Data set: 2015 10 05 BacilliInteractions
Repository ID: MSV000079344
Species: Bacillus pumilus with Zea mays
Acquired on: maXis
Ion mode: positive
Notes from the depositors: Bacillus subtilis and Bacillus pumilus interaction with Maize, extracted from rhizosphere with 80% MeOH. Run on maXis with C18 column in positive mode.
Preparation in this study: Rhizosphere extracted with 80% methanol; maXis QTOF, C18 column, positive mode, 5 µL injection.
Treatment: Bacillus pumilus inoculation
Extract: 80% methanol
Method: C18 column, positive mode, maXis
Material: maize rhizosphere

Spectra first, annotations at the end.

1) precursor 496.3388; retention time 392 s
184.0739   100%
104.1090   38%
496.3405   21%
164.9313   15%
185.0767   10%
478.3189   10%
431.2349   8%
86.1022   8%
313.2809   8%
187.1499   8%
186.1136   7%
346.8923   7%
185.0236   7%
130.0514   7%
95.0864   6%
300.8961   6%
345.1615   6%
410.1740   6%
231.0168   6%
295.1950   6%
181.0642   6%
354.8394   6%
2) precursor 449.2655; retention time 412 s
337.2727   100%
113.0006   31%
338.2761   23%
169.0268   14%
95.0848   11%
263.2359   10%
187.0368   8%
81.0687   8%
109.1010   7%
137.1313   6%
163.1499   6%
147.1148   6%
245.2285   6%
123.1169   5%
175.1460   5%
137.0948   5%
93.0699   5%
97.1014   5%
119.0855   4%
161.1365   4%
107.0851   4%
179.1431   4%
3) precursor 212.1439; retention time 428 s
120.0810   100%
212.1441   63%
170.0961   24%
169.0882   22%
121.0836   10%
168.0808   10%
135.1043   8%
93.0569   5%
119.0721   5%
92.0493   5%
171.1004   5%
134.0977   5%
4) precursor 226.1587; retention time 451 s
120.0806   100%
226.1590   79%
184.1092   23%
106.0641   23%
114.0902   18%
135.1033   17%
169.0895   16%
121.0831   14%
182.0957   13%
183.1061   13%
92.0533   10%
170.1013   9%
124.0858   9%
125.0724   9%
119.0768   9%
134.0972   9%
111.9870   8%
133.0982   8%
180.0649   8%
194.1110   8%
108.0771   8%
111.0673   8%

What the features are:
1 (496.3388): Ion formula C24H51NO7P+; adduct and structure open. Class: Glycerophospholipids.
Peak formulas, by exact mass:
95.0864: C7H11+
184.0739: C5H15NO4P+
186.1136: C9H16NO3+
187.1499: C14H19+
496.3405: precursor
2 (449.2655): Likely formula C22H41O7P ([M+H]+, ion C22H42O7P+). Class: Glycerophospholipids.
Peak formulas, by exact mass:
81.0687: C6H9+
93.0699: C7H9+
95.0848: C7H11+
97.1014: C7H13+
107.0851: C8H11+
109.1010: C8H13+
113.0006: CH6O4P+
119.0855: C9H11+
123.1169: C9H15+
169.0268: C4H10O5P+
179.1431: C12H19O+
187.0368: C4H12O6P+
245.2285: C18H29+
263.2359: C18H31O+
337.2727: C21H37O3+
Ranked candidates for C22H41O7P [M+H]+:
CCCCCC=CCC=CCCCCCCCC(=O)OCC(O)COP(=O)(O)OC (0.44)
CCCCCC=CCC=CCCCCCCCC(=O)OC(CO)COP(=O)(O)OC (in silico) (0.05)
none of these (0.51)
3 (212.1439): Likely formula C15H17N ([M+H]+, ion C15H18N+). Class: Benzene and substituted derivatives.
Peak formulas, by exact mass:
92.0493: C6H6N+
120.0810: C8H10N+ loss of C7H8
134.0977: C9H12N+ loss of C6H6
168.0808: C12H10N+ loss of C3H8
170.0961: C12H12N+ loss of C3H6
212.1441: precursor
Ranked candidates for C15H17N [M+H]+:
N-phenyl-4-propan-2-ylaniline, CC(C)c1ccc(Nc2ccccc2)cc1 (0.59)
none of these (0.41)
4 (226.1587): Ion formula C16H20N+; adduct and structure open.
Peak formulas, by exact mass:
106.0641: C7H8N+
120.0806: C8H10N+
134.0972: C9H12N+ loss of C7H8
182.0957: C13H12N+ loss of C3H8
226.1590: precursor
